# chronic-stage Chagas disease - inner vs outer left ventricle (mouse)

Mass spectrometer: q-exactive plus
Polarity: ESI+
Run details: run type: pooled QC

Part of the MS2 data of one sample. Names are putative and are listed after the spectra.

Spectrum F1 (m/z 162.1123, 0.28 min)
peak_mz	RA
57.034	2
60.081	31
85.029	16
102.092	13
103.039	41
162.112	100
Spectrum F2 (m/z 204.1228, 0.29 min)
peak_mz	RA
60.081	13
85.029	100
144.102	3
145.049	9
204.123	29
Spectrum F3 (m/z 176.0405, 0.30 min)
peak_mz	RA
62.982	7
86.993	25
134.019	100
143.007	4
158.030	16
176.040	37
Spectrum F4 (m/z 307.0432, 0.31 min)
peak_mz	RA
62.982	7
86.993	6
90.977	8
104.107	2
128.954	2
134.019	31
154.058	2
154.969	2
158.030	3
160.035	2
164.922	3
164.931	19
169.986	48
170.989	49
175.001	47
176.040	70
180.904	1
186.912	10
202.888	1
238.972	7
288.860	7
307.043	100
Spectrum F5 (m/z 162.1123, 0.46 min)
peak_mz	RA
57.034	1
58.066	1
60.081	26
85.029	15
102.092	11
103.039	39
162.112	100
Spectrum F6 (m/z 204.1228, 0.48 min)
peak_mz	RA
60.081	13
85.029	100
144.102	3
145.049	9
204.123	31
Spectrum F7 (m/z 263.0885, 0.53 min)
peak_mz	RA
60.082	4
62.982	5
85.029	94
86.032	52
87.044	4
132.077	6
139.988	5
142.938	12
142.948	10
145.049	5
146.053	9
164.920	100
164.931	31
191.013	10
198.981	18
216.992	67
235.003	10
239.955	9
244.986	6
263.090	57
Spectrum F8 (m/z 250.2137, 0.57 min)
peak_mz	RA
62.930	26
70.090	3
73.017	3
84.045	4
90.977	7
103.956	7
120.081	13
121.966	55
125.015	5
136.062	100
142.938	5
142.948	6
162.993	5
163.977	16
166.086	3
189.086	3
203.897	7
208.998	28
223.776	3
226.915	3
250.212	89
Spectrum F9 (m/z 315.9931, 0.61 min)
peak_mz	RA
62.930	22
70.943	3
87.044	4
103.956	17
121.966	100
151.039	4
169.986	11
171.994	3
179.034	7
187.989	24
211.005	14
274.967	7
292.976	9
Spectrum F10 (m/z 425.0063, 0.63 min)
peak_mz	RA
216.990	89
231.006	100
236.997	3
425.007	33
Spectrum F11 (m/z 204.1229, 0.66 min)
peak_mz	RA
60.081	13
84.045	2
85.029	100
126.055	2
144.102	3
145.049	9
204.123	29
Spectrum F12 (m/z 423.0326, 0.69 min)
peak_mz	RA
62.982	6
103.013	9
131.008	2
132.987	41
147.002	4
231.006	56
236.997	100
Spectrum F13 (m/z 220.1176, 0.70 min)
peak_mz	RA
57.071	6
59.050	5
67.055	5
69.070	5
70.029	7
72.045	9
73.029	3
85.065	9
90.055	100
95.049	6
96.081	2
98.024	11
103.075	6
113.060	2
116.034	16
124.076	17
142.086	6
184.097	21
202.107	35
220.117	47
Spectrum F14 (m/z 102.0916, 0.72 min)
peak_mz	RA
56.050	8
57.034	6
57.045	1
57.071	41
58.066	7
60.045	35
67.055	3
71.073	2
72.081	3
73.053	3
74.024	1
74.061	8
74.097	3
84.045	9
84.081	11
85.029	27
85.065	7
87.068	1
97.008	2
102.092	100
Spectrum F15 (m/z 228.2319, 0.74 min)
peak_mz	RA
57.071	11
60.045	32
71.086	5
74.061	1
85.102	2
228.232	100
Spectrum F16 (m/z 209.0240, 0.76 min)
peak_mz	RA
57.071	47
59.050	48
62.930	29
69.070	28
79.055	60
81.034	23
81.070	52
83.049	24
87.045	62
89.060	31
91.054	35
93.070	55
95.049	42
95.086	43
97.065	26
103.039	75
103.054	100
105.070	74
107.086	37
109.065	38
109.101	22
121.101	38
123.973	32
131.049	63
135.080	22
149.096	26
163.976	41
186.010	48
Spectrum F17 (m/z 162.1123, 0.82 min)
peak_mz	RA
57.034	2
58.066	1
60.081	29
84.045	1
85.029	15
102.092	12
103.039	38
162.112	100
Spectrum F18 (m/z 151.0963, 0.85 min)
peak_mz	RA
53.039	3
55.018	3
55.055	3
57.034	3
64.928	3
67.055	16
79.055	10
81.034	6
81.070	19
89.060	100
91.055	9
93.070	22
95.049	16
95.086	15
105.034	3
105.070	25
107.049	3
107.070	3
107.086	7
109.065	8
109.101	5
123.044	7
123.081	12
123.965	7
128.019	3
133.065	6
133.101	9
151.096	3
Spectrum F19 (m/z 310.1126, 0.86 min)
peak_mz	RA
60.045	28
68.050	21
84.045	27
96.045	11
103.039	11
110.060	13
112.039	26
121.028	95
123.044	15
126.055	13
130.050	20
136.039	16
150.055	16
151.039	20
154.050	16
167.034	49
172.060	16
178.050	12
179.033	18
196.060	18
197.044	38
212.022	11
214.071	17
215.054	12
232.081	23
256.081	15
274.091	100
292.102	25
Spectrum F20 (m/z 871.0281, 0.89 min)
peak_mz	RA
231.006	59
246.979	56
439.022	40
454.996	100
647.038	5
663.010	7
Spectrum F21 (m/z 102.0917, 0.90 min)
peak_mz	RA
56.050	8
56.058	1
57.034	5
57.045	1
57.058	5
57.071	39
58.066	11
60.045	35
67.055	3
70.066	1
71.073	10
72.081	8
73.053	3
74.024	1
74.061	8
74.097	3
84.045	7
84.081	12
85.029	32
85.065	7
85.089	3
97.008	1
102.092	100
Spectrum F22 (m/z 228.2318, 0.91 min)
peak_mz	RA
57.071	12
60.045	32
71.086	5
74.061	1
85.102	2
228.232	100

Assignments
F1 (162.1123): The ion is C7H16NO3+.
Peaks: 57.034 C3H5O+ loss of C4H11NO2; 60.081 C3H10N+ loss of C4H6O3; 85.029 C4H5O2+ loss of C3H11NO; 102.092 C5H12NO+ loss of C2H4O2; 103.039 C4H7O3+ loss of C3H9N; 162.112 precursor
F2 (204.1228): The ion is C9H18NO4+.
Peaks: 60.081 C3H10N+ loss of C6H8O4; 85.029 C4H5O2+ loss of C5H13NO2; 145.049 C6H9O4+ loss of C3H9N; 204.123 precursor
F3 (176.0405): No annotation.
F4 (307.0432): Unknown.
F5 (162.1123): The ion is C7H16NO3+. Likely class: Organonitrogen compounds.
Peaks: 60.081 C3H10N+ loss of C4H6O3; 85.029 C4H5O2+ loss of C3H11NO; 102.092 C5H12NO+ loss of C2H4O2; 103.039 C4H7O3+ loss of C3H9N; 162.112 precursor
F6 (204.1228): The ion is C9H18NO4+. Likely class: Carboxylic acids and derivatives. Confidence 1.00.
Peaks: 60.081 C3H10N+ loss of C6H8O4; 85.029 C4H5O2+ loss of C5H13NO2; 145.049 C6H9O4+ loss of C3H9N; 204.123 precursor
F7 (263.0885): No annotation.
F8 (250.2137): Unassigned.
F9 (315.9931): Not annotated.
F10 (425.0063): No confident match or formula.
F11 (204.1229): The ion is C9H18NO4+. Likely class: Carboxylic acids and derivatives.
Peaks: 60.081 C3H10N+ loss of C6H8O4; 85.029 C4H5O2+ loss of C5H13NO2; 145.049 C6H9O4+ loss of C3H9N; 204.123 precursor
F12 (423.0326): No annotation.
F13 (220.1176): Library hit: pantothenic acid; C9H17NO5; [M+H]+; CC(C)(CO)C(O)C(=O)NCCC(=O)O.
Peaks: 57.071 C4H9+ loss of C5H9NO5; 59.050 C3H7O+ loss of C6H11NO4; 67.055 C5H7+ loss of C4H11NO5; 69.070 C5H9+ loss of C4H9NO5; 70.029 C3H4NO+ loss of C6H14O4; 72.045 C3H6NO+ loss of C6H12O4; 73.029 C3H5O2+ loss of C6H13NO3; 85.065 C5H9O+ loss of C4H9NO4; 90.055 C3H8NO2+ loss of C6H10O3; 95.049 C6H7O+ loss of C3H11NO4; 98.024 C4H4NO2+ loss of C5H14O3; 103.075 C5H11O2+ (piece *C(O)C(C)(C)CO); 113.060 C6H9O2+ loss of C3H9NO3; 116.034 C4H6NO3+ (piece *C(=O)NCCC(=O)O); 124.076 C7H10NO+ loss of C2H8O4; 142.086 C7H12NO2+ loss of C2H6O3; 184.097 C9H14NO3+ loss of 2 H2O; 202.107 C9H16NO4+ loss of H2O; 220.117 precursor
F14 (102.0916): The ion is C5H12NO+. Confidence 1.00.
Peaks: 56.050 C3H6N+ loss of C2H6O; 57.034 C3H5O+ loss of C2H7N; 57.071 C4H9+ loss of CH3NO; 58.066 C3H8N+ loss of C2H4O; 60.045 C2H6NO+ loss of C3H6; 67.055 C5H7+ loss of H2O + NH3; 72.081 C4H10N+ loss of CH2O; 74.061 C3H8NO+ loss of C2H4; 74.097 C4H12N+ loss of CO; 84.081 C5H10N+ loss of H2O; 85.065 C5H9O+ loss of NH3; 102.092 precursor
F15 (228.2319): Likely formula C14H29NO ([M+H]+, ion C14H30NO+). Confidence 0.93.
Structure candidates for C14H29NO [M+H]+, most likely first: N-dodecylacetamide, CCCCCCCCCCCCNC(C)=O, p=32%; none of these, p=68%
Peaks: 57.071 C4H9+ loss of C10H21NO; 60.045 C2H6NO+ loss of C12H24; 71.086 C5H11+ loss of C9H19NO; 85.102 C6H13+ loss of C8H17NO; 228.232 precursor
F16 (209.0240): Likely formula C8H10O3S ([M+Na]+, ion C8H10NaO3S+). Likely class: Benzene and substituted derivatives. This ion alone may not settle the call. Confidence 0.92.
Peaks: 57.071 C4H9+ loss of C4HNaO3S; 59.050 C3H7O+ loss of C5H3NaO2S; 69.070 C5H9+ loss of C3HNaO3S; 79.055 C6H7+ loss of C2H3NaO3S; 81.034 C5H5O+ loss of C3H5NaO2S; 81.070 C6H9+ loss of C2HNaO3S; 83.049 C5H7O+ loss of C3H3NaO2S; 87.045 C4H7O2+ loss of C4H3NaOS; 89.060 C4H9O2+ loss of C4HNaOS; 91.054 C7H7+ loss of CH3NaO3S; 93.070 C7H9+ loss of CHNaO3S; 95.049 C6H7O+ loss of C2H3NaO2S; 97.065 C6H9O+ loss of C2HNaO2S; 103.039 C4H7O3+ loss of C4H3NaS; 103.054 C8H7+ loss of H3NaO3S; 105.070 C8H9+ loss of HNaO3S; 109.065 C7H9O+ loss of CHNaO2S
F17 (162.1123): The ion is C7H16NO3+. Likely class: Organonitrogen compounds.
Peaks: 57.034 C3H5O+ loss of C4H11NO2; 60.081 C3H10N+ loss of C4H6O3; 85.029 C4H5O2+ loss of C3H11NO; 102.092 C5H12NO+ loss of C2H4O2; 103.039 C4H7O3+ loss of C3H9N; 162.112 precursor
F18 (151.0963): Likely formula C6H14O4 ([M+H]+, ion C6H15O4+). Likely class: Organooxygen compounds. Confidence 0.99.
Structure candidates for C6H14O4 [M+H]+, most likely first: Triethylene glycol, OCCOCCOCCO, p=62%; none of these, p=38%
Peaks: 67.055 C5H7+ loss of CH8O4; 79.055 C6H7+ loss of H8O4; 81.034 C5H5O+ loss of CH10O3; 89.060 C4H9O2+ loss of C2H6O2; 151.096 precursor
F19 (310.1126): C11H19NO9, seen as [M+H]+. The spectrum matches N-acetylneuraminate, CC(=O)NC1C(O)CC(O)(C(=O)O)OC1C(O)C(O)CO (MSI level 2). Ambiguous: Aceneuramic acid (CC(=O)NC(C(O)CC(=O)C(=O)O)C(O)C(O)C(O)CO) fits too. Class: Organic oxygen compounds / Organooxygen compounds.
Peaks: 60.045 C2H6NO+; 68.050 C4H6N+; 84.045 C4H6NO+; 96.045 C5H6NO+; 103.039 C4H7O3+; 110.060 C6H8NO+; 112.039 C5H6NO2+ loss of C6H14O7; 121.028 C7H5O2+ loss of C4H15NO7; 123.044 C7H7O2+ loss of C4H13NO7; 126.055 C6H8NO2+ loss of C5H12O7; 130.050 C5H8NO3+ loss of C6H12O6; 136.039 C7H6NO2+ loss of C4H14O7; 150.055 C8H8NO2+ loss of C3H12O7; 151.039 C8H7O3+ loss of C3H13NO6; 154.050 C7H8NO3+ loss of C4H12O6; 167.034 C8H7O4+ loss of C3H13NO5; 172.060 C7H10NO4+ loss of C4H10O5; 178.050 C9H8NO3+ loss of C2H12O6; 179.033 C9H7O4+ loss of C2H13NO5; 196.060 C9H10NO4+ loss of C2H10O5; 197.044 C9H9O5+ loss of C2H11NO4; 214.071 C9H12NO5+ loss of C2H8O4; 215.054 C9H11O6+ loss of C2H9NO3; 232.081 C9H14NO6+ loss of C2H6O3; 256.081 C11H14NO6+ loss of 3 H2O; 274.091 C11H16NO7+ loss of 2 H2O; 292.102 C11H18NO8+ loss of H2O
F20 (871.0281): No confident match or formula.
F21 (102.0917): The ion is C5H12NO+. Confidence 1.00.
Peaks: 56.050 C3H6N+ loss of C2H6O; 57.034 C3H5O+ loss of C2H7N; 57.071 C4H9+ loss of CH3NO; 58.066 C3H8N+ loss of C2H4O; 60.045 C2H6NO+ loss of C3H6; 67.055 C5H7+ loss of H2O + NH3; 72.081 C4H10N+ loss of CH2O; 74.061 C3H8NO+ loss of C2H4; 74.097 C4H12N+ loss of CO; 84.081 C5H10N+ loss of H2O; 85.065 C5H9O+ loss of NH3; 102.092 precursor
F22 (228.2318): Likely formula C14H29NO ([M+H]+, ion C14H30NO+).
Structure candidates for C14H29NO [M+H]+, most likely first: N-dodecylacetamide, CCCCCCCCCCCCNC(C)=O, p=32%; none of these, p=68%
Peaks: 57.071 C4H9+ loss of C10H21NO; 60.045 C2H6NO+ loss of C12H24; 71.086 C5H11+ loss of C9H19NO; 85.102 C6H13+ loss of C8H17NO; 228.232 precursor
